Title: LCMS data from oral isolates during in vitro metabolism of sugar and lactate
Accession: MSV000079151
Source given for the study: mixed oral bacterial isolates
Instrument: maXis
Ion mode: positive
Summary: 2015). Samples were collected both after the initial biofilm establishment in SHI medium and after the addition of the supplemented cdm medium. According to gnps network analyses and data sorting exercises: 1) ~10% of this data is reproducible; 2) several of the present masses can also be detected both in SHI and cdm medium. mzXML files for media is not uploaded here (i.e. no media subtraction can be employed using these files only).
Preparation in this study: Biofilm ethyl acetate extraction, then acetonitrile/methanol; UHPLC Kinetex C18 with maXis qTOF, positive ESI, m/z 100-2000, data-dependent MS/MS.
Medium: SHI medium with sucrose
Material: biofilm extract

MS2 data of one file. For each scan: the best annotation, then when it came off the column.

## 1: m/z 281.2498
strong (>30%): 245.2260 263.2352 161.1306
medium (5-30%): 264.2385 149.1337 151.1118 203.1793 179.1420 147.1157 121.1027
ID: Level 3: C18H32O2 | [M+H]+ | FA 18:2 or isomer. RT 11.9 min.
Fragment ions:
- 121.1027 C9H13+ loss of C9H20O2
- 147.1157 C11H15+ loss of C7H18O2
- 149.1337 C11H17+ loss of C7H16O2
- 151.1118 C10H15O+ loss of C8H18O
- 179.1420 C12H19O+ loss of C6H14O
- 245.2260 C18H29+ loss of 2 H2O
- 263.2352 C18H31O+ loss of H2O

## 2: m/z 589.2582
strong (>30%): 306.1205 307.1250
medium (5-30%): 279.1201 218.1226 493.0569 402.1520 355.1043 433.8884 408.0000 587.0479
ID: [2M+Na]+ of C16H17N3O2: cyclo(L-Trp-L-Pro), O=C1NC(Cc2c[nH]c3ccccc23)C(=O)N2CCCC12, or an isomer much like it. Class: Carboxylic acids and derivatives. This ion alone may not settle the call. RT 4.0 min.

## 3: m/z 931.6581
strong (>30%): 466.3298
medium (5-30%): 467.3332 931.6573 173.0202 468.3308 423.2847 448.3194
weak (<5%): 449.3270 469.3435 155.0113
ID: The ion is C46H97N2O12P2+. Class: Glycerophospholipids. RT 9.5 min.

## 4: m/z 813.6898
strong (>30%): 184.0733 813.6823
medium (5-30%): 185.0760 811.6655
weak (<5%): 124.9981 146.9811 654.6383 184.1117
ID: Lipid SM 42:2;O2 (C47H93N2O6P, [M+H]+); chains and positions are not fixed. RT 12.9 min.

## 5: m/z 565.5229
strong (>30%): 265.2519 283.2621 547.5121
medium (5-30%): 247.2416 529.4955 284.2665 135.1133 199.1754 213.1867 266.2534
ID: The ion is C36H69O4+. Class: Fatty Acyls. RT 12.5 min.
Fragment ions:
- 213.1867 C13H25O2+
- 247.2416 C18H31+
- 265.2519 C18H33O+
- 283.2621 C18H35O2+
- 529.4955 C36H65O2+ loss of 2 H2O
- 547.5121 C36H67O3+ loss of H2O
